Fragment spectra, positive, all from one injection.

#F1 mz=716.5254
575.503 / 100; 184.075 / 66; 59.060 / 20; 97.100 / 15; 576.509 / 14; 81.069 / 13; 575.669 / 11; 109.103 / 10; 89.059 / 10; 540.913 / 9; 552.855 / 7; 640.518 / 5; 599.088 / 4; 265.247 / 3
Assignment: Main product ions: 575.503 C37H67O4+, 109.103 C8H13+, 97.100 C7H13+, 81.069 C6H9+. Ion formula C39H75NO8P+; adduct and structure open. Likely class: Glycerophospholipids. Confidence 0.99. tR 8.1 min. CE 20.

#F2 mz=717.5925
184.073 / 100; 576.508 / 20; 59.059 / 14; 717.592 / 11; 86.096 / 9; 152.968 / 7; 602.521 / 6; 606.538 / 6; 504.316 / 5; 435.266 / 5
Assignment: Fragments: 576.508 C33H71NO4P+, 435.266 C20H40N2O6P+, 86.096 C5H12N+, 59.059 C2H7N2+. Level 3: SM 35:1;O2 | C40H81N2O6P | [M+H]+. tR 8.2 min. CE 20.

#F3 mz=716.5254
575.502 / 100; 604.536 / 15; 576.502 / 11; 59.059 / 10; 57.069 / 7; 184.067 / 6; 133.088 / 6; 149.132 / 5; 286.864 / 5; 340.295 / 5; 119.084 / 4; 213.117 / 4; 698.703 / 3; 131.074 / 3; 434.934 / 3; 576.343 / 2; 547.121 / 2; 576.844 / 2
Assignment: Fragments: 575.502 C37H67O4+, 149.132 C11H17+, 119.084 C9H11+, 57.069 C4H9+. phosphatidylethanolamine; PE 34:2; C39H74NO8P; [M+H]+. tR 8.3 min. CE 20.

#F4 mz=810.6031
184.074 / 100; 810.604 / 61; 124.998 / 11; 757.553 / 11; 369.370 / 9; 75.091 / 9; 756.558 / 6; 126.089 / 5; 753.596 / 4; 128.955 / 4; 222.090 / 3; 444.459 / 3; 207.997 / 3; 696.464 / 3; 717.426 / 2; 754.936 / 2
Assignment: Main product ions: 757.553 C46H78O6P+, 124.998 C2H6O4P+. [M+H]+ of PC 38:4, C46H84NO8P (rule-based lipid annotation). tR 9.2 min. CE 20.

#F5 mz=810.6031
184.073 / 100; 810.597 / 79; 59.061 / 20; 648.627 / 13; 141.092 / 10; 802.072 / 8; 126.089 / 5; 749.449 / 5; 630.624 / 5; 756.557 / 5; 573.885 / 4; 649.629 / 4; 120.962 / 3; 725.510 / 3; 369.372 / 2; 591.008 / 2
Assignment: Assigned ions: 756.557 C42H79NO8P+, 184.073 C5H15NO4P+, 141.092 C8H13O2+. PC 38:4, C46H84NO8P, [M+H]+; phosphatidylcholine by its class-specific fragments. tR 9.3 min. CE 20.

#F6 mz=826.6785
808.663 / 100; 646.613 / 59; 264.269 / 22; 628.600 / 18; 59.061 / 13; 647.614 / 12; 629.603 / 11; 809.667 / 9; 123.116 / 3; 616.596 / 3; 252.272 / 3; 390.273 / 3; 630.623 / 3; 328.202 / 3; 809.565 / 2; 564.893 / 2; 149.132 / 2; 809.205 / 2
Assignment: Main product ions: 808.663 C48H90NO8+, 646.613 C42H80NO3+, 264.269 C18H34N+. C48H92NO9+; most likely C48H91NO9 as [M+H]+. No structure assigned. Confidence 0.95. tR 9.7 min. CE 20.

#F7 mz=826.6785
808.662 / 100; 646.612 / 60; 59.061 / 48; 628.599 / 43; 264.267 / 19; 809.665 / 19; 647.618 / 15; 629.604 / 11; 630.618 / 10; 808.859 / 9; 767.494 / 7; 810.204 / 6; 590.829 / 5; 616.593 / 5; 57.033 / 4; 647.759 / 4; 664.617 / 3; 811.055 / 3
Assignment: Assigned ions: 808.662 C48H90NO8+, 646.612 C42H80NO3+. C48H92NO9+; most likely C48H91NO9 as [M+H]+. No structure assigned. Confidence 0.94. tR 9.9 min. CE 20.

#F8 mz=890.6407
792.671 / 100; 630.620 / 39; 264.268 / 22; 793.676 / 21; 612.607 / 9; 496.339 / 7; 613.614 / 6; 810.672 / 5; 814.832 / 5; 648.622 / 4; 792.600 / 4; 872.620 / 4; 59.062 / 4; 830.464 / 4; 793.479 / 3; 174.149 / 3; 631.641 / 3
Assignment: Peaks explained: 792.671 C48H90NO7+, 630.620 C42H80NO2+, 613.614 C39H81O4+, 264.268 C18H34N+. C48H92NO11S+; most likely C48H91NO11S as [M+H]+. No structure assigned. Confidence 0.95. tR 10.2 min. CE 20.

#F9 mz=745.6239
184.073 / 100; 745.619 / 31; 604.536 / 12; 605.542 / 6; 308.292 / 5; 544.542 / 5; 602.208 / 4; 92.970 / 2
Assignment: Fragments: 544.542 C37H70NO+, 308.292 C20H38NO+, 184.073 C5H15NO4P+. SM 37:1;O2, C42H85N2O6P, [M+H]+; sphingomyelin by its class-specific fragments. tR 10.3 min. CE 20.

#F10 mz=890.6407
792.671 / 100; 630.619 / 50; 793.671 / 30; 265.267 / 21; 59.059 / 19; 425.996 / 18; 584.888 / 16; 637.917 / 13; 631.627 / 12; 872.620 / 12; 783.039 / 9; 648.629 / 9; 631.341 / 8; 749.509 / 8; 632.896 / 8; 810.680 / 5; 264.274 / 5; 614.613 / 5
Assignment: Fragments: 872.620 C48H90NO10S+, 792.671 C48H90NO7+, 630.619 C42H80NO2+. Best ion formula, uncertain: C48H92NO11S+. Confidence 0.81. tR 10.4 min. CE 20.

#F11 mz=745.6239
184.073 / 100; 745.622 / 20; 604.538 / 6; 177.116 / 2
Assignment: Fragment formulas: 604.538 C35H75NO4P+, 184.073 C5H15NO4P+. Level 3: SM 37:1;O2 | C42H85N2O6P | [M+H]+. tR 10.4 min. CE 20.

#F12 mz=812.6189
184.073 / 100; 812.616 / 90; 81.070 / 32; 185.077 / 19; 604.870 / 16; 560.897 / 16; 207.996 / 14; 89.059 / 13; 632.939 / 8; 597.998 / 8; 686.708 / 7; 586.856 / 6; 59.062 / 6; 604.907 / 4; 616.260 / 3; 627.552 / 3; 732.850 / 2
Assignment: Fragments: 184.073 C5H15NO4P+, 81.070 C6H9+. Fragments are those of a phosphatidylcholine. Mass fits PC 38:3, C46H86NO8P, as [M+H]+. tR 11.0 min. CE 20.

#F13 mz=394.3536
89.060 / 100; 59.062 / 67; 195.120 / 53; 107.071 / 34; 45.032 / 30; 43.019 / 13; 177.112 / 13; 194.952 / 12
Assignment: Fragment formulas: 195.120 C8H19O5+, 107.071 C4H11O3+, 45.032 C2H5O+. C21H48NO5+; most likely C21H44O5 as [M+NH4]+. No structure assigned. Likely class: Organooxygen compounds. Confidence 0.91. tR 11.0 min. CE 20.
Candidates for C21H44O5 [M+NH4]+, with the chance of each: 2-[2-[2-(2-tridecoxyethoxy)ethoxy]ethoxy]ethanol, CCCCCCCCCCCCCOCCOCCOCCOCCO, p=0.15 | CCCCCCCCCCCC(C)OCCOCCOCCOCCO (in silico), p=0.03 | none of these, p=0.82

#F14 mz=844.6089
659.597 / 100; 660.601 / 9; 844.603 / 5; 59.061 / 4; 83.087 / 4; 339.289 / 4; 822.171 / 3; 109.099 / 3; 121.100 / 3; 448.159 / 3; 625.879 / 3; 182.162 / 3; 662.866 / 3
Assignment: Fragment formulas: 659.597 C43H79O4+, 83.087 C6H11+. Lipid: PS 40:2 (C46H86NO10P, [M+H]+). tR 11.6 min. CE 20.

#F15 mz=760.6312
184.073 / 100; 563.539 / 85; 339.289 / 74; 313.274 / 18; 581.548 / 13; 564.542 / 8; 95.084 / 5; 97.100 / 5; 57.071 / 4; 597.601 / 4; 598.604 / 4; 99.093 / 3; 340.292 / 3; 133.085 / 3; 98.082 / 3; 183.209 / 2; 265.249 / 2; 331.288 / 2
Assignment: Not annotated. tR 11.7 min. CE 20.

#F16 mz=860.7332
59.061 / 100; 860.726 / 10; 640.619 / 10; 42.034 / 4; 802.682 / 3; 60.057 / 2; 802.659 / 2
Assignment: No confident match or formula. tR 12.0 min. CE 20.

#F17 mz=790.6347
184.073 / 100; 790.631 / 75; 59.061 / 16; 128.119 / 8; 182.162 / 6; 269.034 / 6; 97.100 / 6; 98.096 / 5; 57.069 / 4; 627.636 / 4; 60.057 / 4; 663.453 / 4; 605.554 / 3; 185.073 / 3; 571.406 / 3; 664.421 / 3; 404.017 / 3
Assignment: Fragments: 184.073 C5H15NO4P+, 97.100 C7H13+. PC 36:0, C44H88NO8P, [M+H]+; phosphatidylcholine by its class-specific fragments. tR 12.0 min. CE 20.

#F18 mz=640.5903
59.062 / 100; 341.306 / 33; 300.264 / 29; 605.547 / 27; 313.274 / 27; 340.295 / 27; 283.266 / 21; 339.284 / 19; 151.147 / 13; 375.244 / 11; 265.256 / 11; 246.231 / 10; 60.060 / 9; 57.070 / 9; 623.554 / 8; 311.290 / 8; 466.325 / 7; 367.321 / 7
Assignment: Fragments: 605.547 C39H73O4+, 341.306 C21H41O3+, 313.274 C19H37O3+, 283.266 C18H35O2+, 151.147 C11H19+, 57.070 C4H9+. diacylglycerol; DG 36:1; C39H74O5; [M+NH4]+. Only the total of carbons and double bonds is known. tR 12.2 min. CE 20.

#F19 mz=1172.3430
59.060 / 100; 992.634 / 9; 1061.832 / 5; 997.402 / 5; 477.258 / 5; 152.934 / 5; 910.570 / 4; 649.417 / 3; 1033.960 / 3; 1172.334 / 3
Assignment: Unknown. tR 12.5 min. CE 20.

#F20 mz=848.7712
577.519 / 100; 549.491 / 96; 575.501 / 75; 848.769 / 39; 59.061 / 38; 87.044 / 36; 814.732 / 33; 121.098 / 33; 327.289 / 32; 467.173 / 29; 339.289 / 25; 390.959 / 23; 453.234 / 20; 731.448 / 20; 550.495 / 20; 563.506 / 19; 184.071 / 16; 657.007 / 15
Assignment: Peaks explained: 814.732 C52H96NO5+, 577.519 C37H69O4+, 575.501 C37H67O4+, 549.491 C35H65O4+, 327.289 C20H39O3+, 87.044 C4H7O2+. Ion formula C53H102NO6+; adduct and structure open. Confidence 0.96. tR 14.1 min. CE 20.

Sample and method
Source given for the study: Mesocricetus auratus
MS platform: Agilent 6545 QTOF
Study design: Untargeted lipidomics of Syrian hamster brain across hibernation stages: torpor, arousal and euthermic control. The study uses iterative MS/MS to annotate brain lipids and re-identify a methylated lysophosphatidic acid that increases in torpor.
Sample: chromatography: Reversed phase; Agilent InfinityLab Poroshell 120 EC-C18 (100 x 3mm,2.7um); material: Brain
Study: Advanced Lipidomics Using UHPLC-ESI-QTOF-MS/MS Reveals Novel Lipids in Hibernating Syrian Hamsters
